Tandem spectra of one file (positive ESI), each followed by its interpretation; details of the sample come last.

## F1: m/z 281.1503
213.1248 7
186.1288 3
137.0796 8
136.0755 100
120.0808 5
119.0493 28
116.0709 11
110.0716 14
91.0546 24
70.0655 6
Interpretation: C14H20N2O4, [M+H]+: Tyrosyl-Valine or an isomer (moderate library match). CC(C)C(NC(=O)C(N)Cc1ccc(O)cc1)C(=O)O. Belongs to Organic acids and derivatives / Carboxylic acids and derivatives. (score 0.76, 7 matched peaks). tR 1.3 min.
Annotated peaks: m/z 70.0655 C4H8N+; m/z 91.0546 C7H7+; m/z 116.0709 C5H10NO2+; m/z 119.0493 C8H7O+; m/z 136.0755 C8H10NO+

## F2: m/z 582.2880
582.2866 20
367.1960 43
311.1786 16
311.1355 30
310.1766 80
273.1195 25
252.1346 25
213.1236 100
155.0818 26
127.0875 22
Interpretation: Ion C25H40N7O9+, likely [M+H]+ of C25H39N7O9; structure open. Likely class: Polypeptides. (p = 0.95). tR 1.4 min.
Annotated peaks: m/z 127.0875 C6H11N2O+; m/z 155.0818 C7H11N2O2+; m/z 213.1236 C10H17N2O3+; m/z 252.1346 C12H18N3O3+; m/z 310.1766 C15H24N3O4+; m/z 582.2866 C25H40N7O9+ (precursor)
Structure candidates for C25H39N7O9 [M+H]+, most likely first: 21% NC(=O)CCC(NC(=O)C(N)CO)C(=O)NCC(=O)N1CCCC1C(=O)N1CCCC1C(=O)N1CCCC1C(=O)O (in silico); 79% none of these

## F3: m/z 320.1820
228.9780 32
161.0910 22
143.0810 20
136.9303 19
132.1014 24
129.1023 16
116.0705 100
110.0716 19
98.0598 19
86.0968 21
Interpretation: Ion C13H26N3O6+, likely [M+H]+ of C13H25N3O6; structure open. Likely class: Carboxylic acids and derivatives. (p = 0.94). tR 1.5 min.
Annotated peaks: m/z 86.0968 C5H12N+; m/z 98.0598 C5H8NO+; m/z 110.0716 C5H8N3+; m/z 116.0705 C5H10NO2+; m/z 129.1023 C6H13N2O+; m/z 132.1014 C6H14NO2+; m/z 143.0810 C6H11N2O2+
Structure candidates for C13H25N3O6 [M+H]+, most likely first: 10% Ser-Thr-Ile, CCC(C)C(NC(=O)C(NC(=O)C(N)CO)C(C)O)C(=O)O; 10% Ser-Thr-Leu, CC(C)CC(NC(=O)C(NC(=O)C(N)CO)C(C)O)C(=O)O; 80% none of these

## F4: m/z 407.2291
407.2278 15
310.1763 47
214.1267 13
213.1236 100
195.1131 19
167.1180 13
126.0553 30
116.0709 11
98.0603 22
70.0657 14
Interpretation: Ion C20H31N4O5+, likely [M+H]+ of C20H30N4O5; structure open. (p = 0.99). tR 1.5 min.
Annotated peaks: m/z 70.0657 C4H8N+; m/z 98.0603 C5H8NO+; m/z 116.0709 C5H10NO2+; m/z 126.0553 C6H8NO2+; m/z 167.1180 C9H15N2O+; m/z 195.1131 C10H15N2O2+; m/z 213.1236 C10H17N2O3+; m/z 310.1763 C15H24N3O4+ (C5H7NO lost); m/z 407.2278 C20H31N4O5+ (precursor)
Structure candidates for C20H30N4O5 [M+H]+, most likely first: 22% O=C(O)C1CCCN1C(=O)C1CCCN1C(=O)C1CCCN1C(=O)C1CCCN1 (in silico); 4% O=C(OC(=O)C1CCCN1C(=O)C1CCCN1)C1CCCN1C(=O)C1CCCN1; 74% none of these

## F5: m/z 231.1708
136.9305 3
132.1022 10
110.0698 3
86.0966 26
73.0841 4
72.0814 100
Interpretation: Ion C11H23N2O3+, likely [M+H]+ of C11H22N2O3; structure open. Likely class: Carboxylic acids and derivatives. (p = 0.99). tR 1.6 min.
Annotated peaks: m/z 72.0814 C4H10N+; m/z 86.0966 C5H12N+; m/z 132.1022 C6H14NO2+ (C5H9NO lost)
Structure candidates for C11H22N2O3 [M+H]+, most likely first: 8% Valylleucine, CC(C)CC(NC(=O)C(N)C(C)C)C(=O)O; 5% ValylIsoleucine, CCC(C)C(NC(=O)C(N)C(C)C)C(=O)O; 87% none of these

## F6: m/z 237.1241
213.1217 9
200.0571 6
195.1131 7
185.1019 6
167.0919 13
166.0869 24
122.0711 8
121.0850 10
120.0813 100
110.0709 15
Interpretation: Ion C12H17N2O3+, likely [M+H]+ of C12H16N2O3; structure open. Likely class: Carboxylic acids and derivatives. (p = 0.93). tR 1.7 min.
Annotated peaks: m/z 120.0813 C8H10N+; m/z 166.0869 C9H12NO2+ (C3H5NO lost); m/z 195.1131 C10H15N2O2+ (C2H2O lost)
Structure candidates for C12H16N2O3 [M+H]+, most likely first: 16% beta-Ala-Phe, NCCC(=O)NC(Cc1ccccc1)C(=O)O; 14% Ala-phe, CC(N)C(=O)NC(Cc1ccccc1)C(=O)O; 70% none of these

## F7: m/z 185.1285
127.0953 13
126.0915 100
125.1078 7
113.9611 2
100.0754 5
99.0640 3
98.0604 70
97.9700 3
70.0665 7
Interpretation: Ion C9H17N2O2+, likely [M+H]+ of C9H16N2O2; structure open. Likely class: Pyrrolidines. (p = 0.97). tR 1.8 min.
Annotated peaks: m/z 98.0604 C5H8NO+ (C4H9NO lost); m/z 100.0754 C5H10NO+ (C4H7NO lost); m/z 125.1078 C7H13N2+ (C2H4O2 lost); m/z 126.0915 C7H12NO+ (C2H5NO lost)
Structure candidates for C9H16N2O2 [M+H]+, most likely first: 60% N-[3-(2-oxopyrrolidin-1-yl)propyl]acetamide, CC(=O)NCCCN1CCCC1=O; 40% none of these

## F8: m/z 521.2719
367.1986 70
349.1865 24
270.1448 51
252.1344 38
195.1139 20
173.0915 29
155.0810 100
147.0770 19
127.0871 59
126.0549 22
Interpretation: Ion C24H37N6O7+, likely [M+H]+ of C24H36N6O7; structure open. Likely class: Polypeptides. (p = 0.95). tR 1.9 min.
Annotated peaks: m/z 126.0549 C6H8NO2+; m/z 127.0871 C6H11N2O+; m/z 147.0770 C5H11N2O3+; m/z 155.0810 C5H9N5O+•; m/z 195.1139 C10H15N2O2+; m/z 252.1344 C12H18N3O3+; m/z 270.1448 C12H20N3O4+; m/z 367.1986 C17H27N4O5+
Structure candidates for C24H36N6O7 [M+H]+, most likely first: 19% NCC(=O)N1CCCC1C(=O)N1CCCC1C(=O)N1CCCC1C(=O)N1CCCC1C(=O)NCC(=O)O (in silico); 11% O=C(NCC(=O)N1CCCC1C(=O)N1CCCC1C(=O)NCC(=O)N1CCCC1C(=O)O)C1CCCN1; 70% none of these

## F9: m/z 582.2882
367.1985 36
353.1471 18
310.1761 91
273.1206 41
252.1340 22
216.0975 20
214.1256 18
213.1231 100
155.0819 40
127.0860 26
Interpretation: Ion C25H40N7O9+, likely [M+H]+ of C25H39N7O9; structure open. (p = 0.93). tR 1.9 min.
Annotated peaks: m/z 155.0819 C7H11N2O2+; m/z 216.0975 C6H12N6O3+•; m/z 273.1206 C10H17N4O5+; m/z 353.1471 C15H21N4O6+
Structure candidates for C25H39N7O9 [M+H]+, most likely first: 22% NC(=O)CCC(NC(=O)C(N)CO)C(=O)NCC(=O)N1CCCC1C(=O)N1CCCC1C(=O)N1CCCC1C(=O)O (in silico); 78% none of these

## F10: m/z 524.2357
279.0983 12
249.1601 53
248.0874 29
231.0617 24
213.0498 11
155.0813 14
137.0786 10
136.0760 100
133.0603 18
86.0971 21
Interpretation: Ion C23H34N5O9+, likely [M+H]+ of C23H33N5O9; structure open. Likely class: Polypeptides. (p = 0.99). tR 2.0 min.
Annotated peaks: m/z 86.0971 C5H12N+; m/z 136.0760 C8H10NO+; m/z 155.0813 C7H11N2O2+; m/z 213.0498 C6H7N5O4+•; m/z 231.0617 C8H11N2O6+; m/z 249.1601 C14H21N2O2+; m/z 279.0983 C13H15N2O5+

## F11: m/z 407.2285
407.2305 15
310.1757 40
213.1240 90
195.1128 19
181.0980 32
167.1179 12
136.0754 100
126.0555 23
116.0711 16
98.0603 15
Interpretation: Ion C20H31N4O5+, likely [M+H]+ of C20H30N4O5; structure open. (p = 0.98). tR 2.1 min.
Annotated peaks: m/z 98.0603 C5H8NO+; m/z 116.0711 C5H10NO2+; m/z 126.0555 C6H8NO2+; m/z 136.0754 C8H10NO+; m/z 167.1179 C9H15N2O+; m/z 181.0980 C9H13N2O2+; m/z 195.1128 C10H15N2O2+; m/z 213.1240 C10H17N2O3+; m/z 407.2305 C20H31N4O5+ (precursor)
Structure candidates for C20H30N4O5 [M+H]+, most likely first: 19% O=C(O)C1CCCN1C(=O)C1CCCN1C(=O)C1CCCN1C(=O)C1CCCN1 (in silico); 6% O=C(OC(=O)C1CCCN1C(=O)C1CCCN1)C1CCCN1C(=O)C1CCCN1; 75% none of these

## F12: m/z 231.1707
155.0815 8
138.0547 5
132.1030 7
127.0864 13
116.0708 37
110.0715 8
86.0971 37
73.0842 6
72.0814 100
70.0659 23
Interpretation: Ion C11H23N2O3+, likely [M+H]+ of C11H22N2O3; structure open. Likely class: Carboxylic acids and derivatives. (p = 0.97). tR 2.2 min.
Annotated peaks: m/z 70.0659 C4H8N+; m/z 72.0814 C4H10N+; m/z 86.0971 C5H12N+; m/z 116.0708 C5H10NO2+; m/z 127.0864 C6H11N2O+; m/z 132.1030 C6H14NO2+ (C5H9NO lost)

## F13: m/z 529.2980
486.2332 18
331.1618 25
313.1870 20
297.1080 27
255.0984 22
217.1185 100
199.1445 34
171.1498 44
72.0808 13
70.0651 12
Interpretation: Ion C23H41N6O8+, likely [M+H]+ of C23H40N6O8; structure open. Likely class: Polypeptides. (p = 0.93). tR 2.5 min.
Annotated peaks: m/z 70.0651 C4H8N+; m/z 72.0808 C4H10N+; m/z 171.1498 C9H19N2O+; m/z 199.1445 C10H19N2O2+; m/z 217.1185 C9H17N2O4+; m/z 255.0984 C11H15N2O5+; m/z 331.1618 C13H23N4O6+
Structure candidates for C23H40N6O8 [M+H]+, most likely first: 17% CC(C)C(N)C(=O)NC(C(=O)NC(CC(N)=O)C(=O)N1CCCC1C(=O)NC(C(=O)O)C(C)O)C(C)C (in silico); 83% none of these

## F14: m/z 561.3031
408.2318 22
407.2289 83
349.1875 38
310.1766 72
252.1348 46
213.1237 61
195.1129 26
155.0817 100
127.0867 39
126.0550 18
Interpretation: Ion C27H41N6O7+, likely [M+H]+ of C27H40N6O7; structure open. Likely class: Polypeptides. (p = 0.99). tR 2.7 min.
Annotated peaks: m/z 126.0550 C6H8NO2+; m/z 127.0867 C6H11N2O+; m/z 155.0817 C7H11N2O2+; m/z 195.1129 C10H15N2O2+; m/z 213.1237 C10H17N2O3+; m/z 252.1348 C12H18N3O3+; m/z 310.1766 C15H24N3O4+; m/z 349.1875 C17H25N4O4+; m/z 407.2289 C20H31N4O5+
Structure candidates for C27H40N6O7 [M+H]+, most likely first: 47% NCC(=O)N1CCCC1C(=O)N1CCCC1C(=O)N1CCCC1C(=O)N1CCCC1C(=O)N1CCCC1C(=O)O; 6% O=C(NCC(=O)N1CCCC1C(=O)N1CCCC1C(=O)N1CCCC1C(=O)N1CCCC1C(=O)O)C1CCCN1 (in silico); 47% none of these

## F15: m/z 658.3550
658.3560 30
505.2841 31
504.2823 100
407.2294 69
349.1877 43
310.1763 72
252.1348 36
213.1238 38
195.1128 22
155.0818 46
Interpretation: Ion C32H48N7O8+, likely [M+H]+ of C32H47N7O8; structure open. Likely class: Polypeptides. (p = 0.99). tR 2.7 min.
Annotated peaks: m/z 155.0818 C7H11N2O2+; m/z 195.1128 C10H15N2O2+; m/z 213.1238 C10H17N2O3+; m/z 252.1348 C12H18N3O3+; m/z 310.1763 C15H24N3O4+; m/z 407.2294 C20H31N4O5+; m/z 504.2823 C25H38N5O6+; m/z 658.3560 C32H48N7O8+ (precursor)
Structure candidates for C32H47N7O8 [M+H]+, most likely first: 18% NCC(=O)N1CCCC1C(=O)N1CCCC1C(=O)N1CCCC1C(=O)N1CCCC1C(=O)N1CCCC1C(=O)N1CCCC1C(=O)O (in silico); 82% none of these

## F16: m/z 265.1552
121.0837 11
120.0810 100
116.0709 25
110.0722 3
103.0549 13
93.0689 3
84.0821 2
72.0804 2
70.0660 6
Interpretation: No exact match. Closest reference: Phenylalanylisoleucine, CCC(C)C(NC(=O)C(N)Cc1ccccc1)C(=O)O ([M+H]+ 279.1703), shifted by -14.0157 (-CH2). Ion C14H21N2O3+, neutral C14H20N2O3. Likely change: one CH2 fewer (demethylated form or lower homolog). The link is tentative. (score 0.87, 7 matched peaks). tR 2.8 min.
Annotated peaks: m/z 70.0660 C4H8N+; m/z 72.0804 C4H10N+; m/z 103.0549 C8H7+; m/z 116.0709 C5H10NO2+; m/z 120.0810 C8H10N+

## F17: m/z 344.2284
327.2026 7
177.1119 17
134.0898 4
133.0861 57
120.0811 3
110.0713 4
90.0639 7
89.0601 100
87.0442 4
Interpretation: Best structure, with high confidence: heptaethylene glycol, OCCOCCOCCOCCOCCOCCOCCO (C14H30O8, [M+NH4]+). Likely class: Organooxygen compounds. (p = 0.96). tR 3.0 min.
Annotated peaks: m/z 89.0601 C4H9O2+; m/z 133.0861 C6H13O3+; m/z 177.1119 C8H17O4+; m/z 327.2026 C14H31O8+ (NH3 lost)
Structure candidates for C14H30O8 [M+NH4]+, most likely first: 96% heptaethylene glycol, OCCOCCOCCOCCOCCOCCOCCO; 4% none of these

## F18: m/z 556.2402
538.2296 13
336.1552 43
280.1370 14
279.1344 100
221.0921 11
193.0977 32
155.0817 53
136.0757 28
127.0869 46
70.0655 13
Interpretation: Ion C27H34N5O8+, likely [M+H]+ of C27H33N5O8; structure open. Likely class: Polypeptides. (p = 0.98). tR 3.1 min.
Annotated peaks: m/z 70.0655 C4H8N+; m/z 127.0869 C6H11N2O+; m/z 136.0757 C8H10NO+; m/z 155.0817 C7H11N2O2+; m/z 193.0977 C10H13N2O2+; m/z 221.0921 C11H13N2O3+; m/z 279.1344 C14H19N2O4+; m/z 336.1552 C16H22N3O5+; m/z 538.2296 C27H32N5O7+ (H2O lost)
Structure candidates for C27H33N5O8 [M+H]+, most likely first: 21% NCC(=O)NC(Cc1ccc(O)cc1)C(=O)NCC(=O)N1CCCC1C(=O)NC(Cc1ccc(O)cc1)C(=O)O (in silico); 79% none of these

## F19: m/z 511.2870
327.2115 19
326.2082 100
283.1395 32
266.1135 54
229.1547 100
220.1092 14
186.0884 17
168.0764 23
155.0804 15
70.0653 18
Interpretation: Ion C23H39N6O7+, likely [M+H]+ of C23H38N6O7; structure open. Likely class: Polypeptides. (p = 0.96). tR 3.1 min.
Annotated peaks: m/z 70.0653 C4H8N+; m/z 155.0804 C5H9N5O+•; m/z 168.0764 C7H10N3O2+; m/z 186.0884 C7H12N3O3+; m/z 220.1092 C11H14N3O2+; m/z 229.1547 C11H21N2O3+; m/z 266.1135 C12H16N3O4+; m/z 326.2082 C16H28N3O4+

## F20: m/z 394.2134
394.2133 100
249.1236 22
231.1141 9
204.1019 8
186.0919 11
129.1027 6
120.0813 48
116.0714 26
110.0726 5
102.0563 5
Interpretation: Formula only (level 4): C23H27N3O3, [M+H]+. tR 3.1 min.
Annotated peaks: m/z 102.0563 C4H8NO2+; m/z 110.0726 C5H8N3+; m/z 116.0714 C5H10NO2+; m/z 120.0813 C8H10N+; m/z 129.1027 C6H13N2O+; m/z 186.0919 C12H12NO+; m/z 204.1019 C12H14NO2+; m/z 231.1141 C13H15N2O2+; m/z 249.1236 C13H17N2O3+; m/z 394.2133 C23H28N3O3+ (precursor)

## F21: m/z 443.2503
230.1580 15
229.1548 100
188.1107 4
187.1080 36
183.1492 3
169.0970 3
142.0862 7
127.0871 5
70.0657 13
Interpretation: Ion C20H35N4O7+, likely [M+H]+ of C20H34N4O7; structure open. (p = 0.98). tR 3.2 min.
Annotated peaks: m/z 70.0657 C4H8N+; m/z 127.0871 C6H11N2O+; m/z 142.0862 C7H12NO2+; m/z 187.1080 C8H15N2O3+; m/z 229.1548 C11H21N2O3+
Structure candidates for C20H34N4O7 [M+H]+, most likely first: 7% CC(C)CC(NC(=O)C1CCCN1C(=O)C(NC(=O)C(N)CC(=O)O)C(C)C)C(=O)O (in silico); 4% CCC(C)C(NC(=O)C1CCCN1C(=O)C(NC(=O)C(N)CC(=O)O)C(C)C)C(=O)O (in silico); 89% none of these

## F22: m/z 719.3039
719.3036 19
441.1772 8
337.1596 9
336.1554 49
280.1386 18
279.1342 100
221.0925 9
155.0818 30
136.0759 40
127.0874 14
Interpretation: Ion C36H43N6O10+, likely [M+H]+ of C36H42N6O10; structure open. Likely class: Polypeptides. (p = 0.91). tR 3.3 min.
Annotated peaks: m/z 127.0874 C6H11N2O+; m/z 136.0759 C8H10NO+; m/z 155.0818 C7H11N2O2+; m/z 221.0925 C11H13N2O3+; m/z 279.1342 C14H19N2O4+; m/z 719.3036 C36H43N6O10+ (precursor)
Structure candidates for C36H42N6O10 [M+H]+, most likely first: 21% NC(Cc1ccc(O)cc1)C(=O)NCC(=O)NC(Cc1ccc(O)cc1)C(=O)NCC(=O)N1CCCC1C(=O)NC(Cc1ccc(O)cc1)C(=O)O (in silico); 79% none of these

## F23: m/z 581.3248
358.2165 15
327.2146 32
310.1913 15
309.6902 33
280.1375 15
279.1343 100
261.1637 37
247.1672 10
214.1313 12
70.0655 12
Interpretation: Not annotated. tR 3.4 min.

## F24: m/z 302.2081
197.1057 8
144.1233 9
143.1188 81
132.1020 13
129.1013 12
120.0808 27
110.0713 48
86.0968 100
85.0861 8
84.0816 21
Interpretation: Ion C14H28N3O4+, likely [M+H]+ of C14H27N3O4; structure open. (p = 0.97). tR 3.4 min.
Annotated peaks: m/z 84.0816 C5H10N+; m/z 86.0968 C5H12N+; m/z 110.0713 C5H8N3+; m/z 120.0808 C8H10N+; m/z 132.1020 C6H14NO2+; m/z 143.1188 C7H15N2O+

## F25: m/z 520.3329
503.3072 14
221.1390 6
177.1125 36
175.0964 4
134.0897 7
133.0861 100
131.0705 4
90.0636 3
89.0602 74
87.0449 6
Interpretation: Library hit: undecaethylene glycol; C22H46O12; [M+NH4]+; OCCOCCOCCOCCOCCOCCOCCOCCOCCOCCOCCO. Class: Organooxygen compounds. tR 3.5 min.
Annotated peaks: m/z 87.0449 C4H7O2+; m/z 89.0602 C4H9O2+; m/z 131.0705 C6H11O3+; m/z 133.0861 C6H13O3+; m/z 175.0964 C8H15O4+; m/z 177.1125 C8H17O4+; m/z 221.1390 C10H21O5+; m/z 503.3072 C22H47O12+ (NH3 lost)

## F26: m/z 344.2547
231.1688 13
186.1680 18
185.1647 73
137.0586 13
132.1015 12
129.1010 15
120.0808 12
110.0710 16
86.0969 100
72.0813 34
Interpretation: Ion C17H34N3O4+, likely [M+H]+ of C17H33N3O4; structure open. Likely class: Polypeptides. (p = 0.97). tR 3.5 min.
Annotated peaks: m/z 72.0813 C4H10N+; m/z 86.0969 C5H12N+; m/z 110.0710 C5H8N3+; m/z 120.0808 C8H10N+; m/z 132.1015 C6H14NO2+; m/z 137.0586 C6H7N3O+•; m/z 185.1647 C10H21N2O+

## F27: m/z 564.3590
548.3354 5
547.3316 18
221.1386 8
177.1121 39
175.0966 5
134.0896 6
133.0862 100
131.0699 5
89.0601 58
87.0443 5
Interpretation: Level 2: dodecaethylene glycol | C24H50O13 | [M+NH4]+ | C(COCCOCCOCCOCCOCCOCCOCCOCCOCCOCCO)OCCO A positional isomer or stereoisomer could give the same spectrum. Belongs to Organic oxygen compounds / Organooxygen compounds. tR 3.5 min.
Annotated peaks: m/z 87.0443 C4H7O2+; m/z 89.0601 C4H9O2+; m/z 131.0699 C6H11O3+; m/z 133.0862 C6H13O3+; m/z 175.0966 C8H15O4+; m/z 177.1121 C8H17O4+; m/z 221.1386 C10H21O5+

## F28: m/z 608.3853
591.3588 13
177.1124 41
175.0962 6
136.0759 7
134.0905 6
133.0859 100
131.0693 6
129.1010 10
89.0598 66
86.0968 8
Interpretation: The ion is C26H58NO14+. Likely class: Organooxygen compounds. (p = 0.97). tR 3.7 min.
Annotated peaks: m/z 89.0598 C4H9O2+; m/z 133.0859 C6H13O3+; m/z 175.0962 C8H15O4+; m/z 177.1124 C8H17O4+; m/z 591.3588 C26H55O14+ (NH3 lost)

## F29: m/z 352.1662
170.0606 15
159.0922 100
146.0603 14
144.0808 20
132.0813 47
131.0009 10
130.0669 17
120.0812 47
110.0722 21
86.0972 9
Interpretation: Level 3: C20H21N3O3 | [M+H]+ | Trp-Phe or isomer | NC(Cc1c[nH]c2ccccc12)C(=O)NC(Cc1ccccc1)C(=O)O. Belongs to Organic acids and derivatives > Carboxylic acids and derivatives. tR 3.7 min.
Annotated peaks: m/z 110.0722 C5H8N3+; m/z 120.0812 C8H10N+; m/z 132.0813 C9H10N+; m/z 144.0808 C10H10N+; m/z 146.0603 C9H8NO+; m/z 159.0922 C10H11N2+; m/z 170.0606 C11H8NO+

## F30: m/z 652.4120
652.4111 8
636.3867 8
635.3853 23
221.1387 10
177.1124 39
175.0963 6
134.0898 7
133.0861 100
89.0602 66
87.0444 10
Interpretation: C28H58O15, [M+NH4]+: HO-PEG14-OH or an isomer (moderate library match). OCCOCCOCCOCCOCCOCCOCCOCCOCCOCCOCCOCCOCCOCCO. tR 3.7 min.
Annotated peaks: m/z 87.0444 C4H7O2+; m/z 89.0602 C4H9O2+; m/z 133.0861 C6H13O3+; m/z 175.0963 C8H15O4+; m/z 177.1124 C8H17O4+; m/z 221.1387 C10H21O5+; m/z 635.3853 C28H59O15+ (NH3 lost); m/z 652.4111 C28H62NO15+ (precursor)

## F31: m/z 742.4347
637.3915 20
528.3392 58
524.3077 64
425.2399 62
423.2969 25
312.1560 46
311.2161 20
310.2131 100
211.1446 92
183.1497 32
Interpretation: Ion C34H60N7O11+, likely [M+H]+ of C34H59N7O11; structure open. (p = 0.96). tR 3.8 min.
Annotated peaks: m/z 183.1497 C10H19N2O+; m/z 211.1446 C11H19N2O2+; m/z 310.2131 C16H28N3O3+; m/z 312.1560 C14H22N3O5+

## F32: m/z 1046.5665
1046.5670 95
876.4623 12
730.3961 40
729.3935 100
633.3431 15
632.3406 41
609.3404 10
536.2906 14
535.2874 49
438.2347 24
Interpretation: No confident match or formula. tR 3.8 min.

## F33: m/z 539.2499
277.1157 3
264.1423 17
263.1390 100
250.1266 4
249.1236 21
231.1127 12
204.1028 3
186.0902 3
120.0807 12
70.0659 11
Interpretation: The ion is C28H35N4O7+. (p = 1.00). tR 4.0 min.
Annotated peaks: m/z 70.0659 C4H8N+; m/z 120.0807 C8H10N+; m/z 231.1127 C13H15N2O2+; m/z 249.1236 C13H17N2O3+; m/z 263.1390 C14H19N2O3+

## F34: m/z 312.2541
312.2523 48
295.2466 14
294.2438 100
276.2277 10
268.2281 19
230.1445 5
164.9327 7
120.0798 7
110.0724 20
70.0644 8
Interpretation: The ion is C18H34NO3+. (p = 0.98). tR 4.0 min.
Annotated peaks: m/z 70.0644 C4H8N+; m/z 268.2281 C16H30NO2+ (C2H4O lost); m/z 294.2438 C18H32NO2+ (H2O lost); m/z 312.2523 C18H34NO3+ (precursor)

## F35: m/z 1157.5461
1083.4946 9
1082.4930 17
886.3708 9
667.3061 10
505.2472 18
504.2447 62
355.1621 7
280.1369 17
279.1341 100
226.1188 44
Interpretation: No confident match or formula. tR 4.1 min.

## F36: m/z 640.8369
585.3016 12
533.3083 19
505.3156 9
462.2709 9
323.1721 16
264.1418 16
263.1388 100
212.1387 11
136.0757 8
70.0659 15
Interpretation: Unassigned. tR 4.1 min.

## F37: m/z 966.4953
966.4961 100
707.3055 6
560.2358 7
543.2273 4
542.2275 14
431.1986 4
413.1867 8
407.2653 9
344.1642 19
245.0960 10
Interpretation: No confident match or formula. tR 4.3 min.

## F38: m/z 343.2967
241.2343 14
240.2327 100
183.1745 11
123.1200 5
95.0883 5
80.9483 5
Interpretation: The ion is C19H39N2O3+. Likely class: Carboxylic acids and derivatives. (p = 1.00). tR 5.4 min.
Annotated peaks: m/z 183.1745 C12H23O+; m/z 240.2327 C15H30NO+

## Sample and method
Species: Homo sapiens
Mass spectrometer: maXis
This injection: time: time point 1; treatment: before tooth brushing; extract: methanol; material: saliva
Study: SEED - Saliva Metabolomics
Keywords: SEED, Saliva
MassIVE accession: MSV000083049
